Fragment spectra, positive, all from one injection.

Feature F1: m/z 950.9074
(950.8992,100)
(677.6417,32) = C44H85O4+
(651.6038,24)
(551.5032,11) = C35H67O4+
(649.6141,8) = C42H81O4+
(579.5312,5)
(603.5324,4)
(369.3510,4) = C27H45+
(651.5331,4)
(933.7911,4)
(705.6746,3) = C46H89O4+
(653.5452,3)
(663.6305,3) = C43H83O4+
(601.5178,2)
Annotation: Level 3: TG 57:0 | C60H116O6 | [M+NH4]+. Retention time: 697 s.

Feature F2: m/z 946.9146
(647.6324,100) = C43H83O3+
(673.6459,41)
(675.6614,23)
(929.8856,12) = C61H117O5+ loss of NH3
(649.6495,10) = C43H85O3+
(88.1133,10)
(603.5330,9)
(577.5186,7) = C37H69O4+
(575.5049,5)
(645.6143,4)
(589.5515,3)
Annotation: Best ion formula, uncertain: C61H120NO5+. Another ion of the same compound would help confirm this. (p = 0.82). Retention time: 699 s.

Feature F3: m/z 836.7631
(836.7678,100) = C52H102NO6+ precursor
(563.5010,48) = C36H67O4+
(537.4880,26) = C34H65O4+
(577.5188,19) = C37H69O4+
(549.4873,6) = C35H65O4+
(551.5036,5) = C35H67O4+
(591.5346,5) = C38H71O4+
(565.5150,5)
(536.4659,3) = C33H62NO4+
(535.4646,3)
(538.4879,1)
(565.5565,1)
(550.4734,1)
(651.5181,1)
Annotation: Ion C52H102NO6+, likely [M+NH4]+ of C52H98O6; structure open. Class: Glycerolipids. (p = 0.99). Retention time: 706 s.

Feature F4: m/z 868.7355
(868.7339,100) = C55H98NO6+ precursor
(612.6099,15) = C42H78NO+
(264.2686,15) = C18H34N+
(573.4822,11)
(571.4710,8) = C37H63O4+
(597.4994,7)
(262.2532,7) = C18H32N+
(586.5798,6) = C36H76NO4+
(851.7165,5) = C55H95O6+ loss of NH3
(866.0350,4)
(595.4809,3) = C35H65NO6+•
(851.6832,2)
(578.5203,2)
(547.4610,2) = C34H61NO4+•
Annotation: Composition C55H98NO6+; not identified further. (p = 0.91). Retention time: 706 s.

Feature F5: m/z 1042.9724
(1042.9729,100) = C67H128NO6+ precursor
(743.6917,24) = C49H91O4+
(745.7041,14) = C49H93O4+
(603.5344,7) = C39H71O4+
(629.5468,7)
(601.5197,5) = C39H69O4+
(715.6592,5) = C47H87O4+
(717.6824,4)
(1025.9447,4) = C67H125O6+ loss of NH3
(657.5786,3) = C43H77O4+
(769.7035,3) = C51H93O4+
(575.5009,3) = C37H67O4+
(631.5646,2) = C41H75O4+
(687.6243,2)
Annotation: Best ion formula, uncertain: C67H128NO6+. Retention time: 706 s.

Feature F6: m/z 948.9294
(675.6618,100) = C45H87O3+
(649.6464,88) = C43H85O3+
(577.5182,22)
(931.9052,12) = C61H119O5+ loss of NH3
(677.6800,11) = C45H89O3+
(88.1134,11)
(563.5379,7) = C37H71O3+
(647.6354,7) = C43H83O3+
(601.5150,6)
(651.5276,6)
(603.5318,6)
(649.5236,6)
(931.7749,5)
(663.6205,2)
Annotation: Best ion formula, uncertain: C61H122NO5+. Retention time: 720 s.

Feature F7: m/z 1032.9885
(1032.9849,100) = C66H130NO6+ precursor
(733.7035,24) = C48H93O4+
(759.7206,22) = C50H95O4+
(577.5198,18) = C37H69O4+
(549.4908,3)
(731.6852,3)
(761.7388,2) = C50H97O4+
(605.5480,2) = C39H73O4+
(787.7510,2) = C52H99O4+
(745.7033,1)
(591.5300,1)
(747.7168,1)
(563.5128,1)
(773.7153,1)
Annotation: Best ion formula, uncertain: C66H130NO6+. Retention time: 738 s.

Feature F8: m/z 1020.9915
(1020.9826,100) = C65H130NO6+ precursor
(747.7196,27) = C49H95O4+
(719.6882,19) = C47H91O4+
(551.5031,9)
(579.5312,7)
(607.5653,7) = C39H75O4+
(635.5942,7)
(691.6543,5)
(663.6266,5) = C43H83O4+
(775.7492,2)
(935.8037,1)
(960.7623,1)
(1003.6989,1)
(961.7023,1)
Annotation: Lipid: TG 62:0 (C65H126O6, [M+NH4]+). Sum composition; the individual chains are not resolved. Retention time: 745 s.

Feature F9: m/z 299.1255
(187.0013,100) = C4H12O2PS2+
(299.1258,76) = C12H28O2PS2+ precursor
(130.9386,75) = H4O2PS2+
(243.0610,60)
(96.9501,22) = H2O2PS+
(239.0207,14)
(98.9781,9)
(158.9973,9)
(198.1134,6)
(153.0121,4)
Annotation: Ion C12H28O2PS2+, likely [M+H]+ of C12H27O2PS2; structure open. (p = 0.93). Retention time: 1068 s.
Possible structures for C12H27O2PS2 [M+H]+ (probability): 1-bis(butylsulfanyl)phosphoryloxybutane, CCCCOP(=O)(SCCCC)SCCCC (0.16) | CC(C)COP(=O)(SCC(C)C)SCC(C)C (0.12) | 2-bis(butan-2-ylsulfanyl)phosphoryloxybutane, CCC(C)OP(=O)(SC(C)CC)SC(C)CC (0.03) | not listed (0.69)

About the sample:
Source: Homo sapiens
Treatment: vehicle control (untreated)
Material: white adipose tissue
Method: positive ion mode
Data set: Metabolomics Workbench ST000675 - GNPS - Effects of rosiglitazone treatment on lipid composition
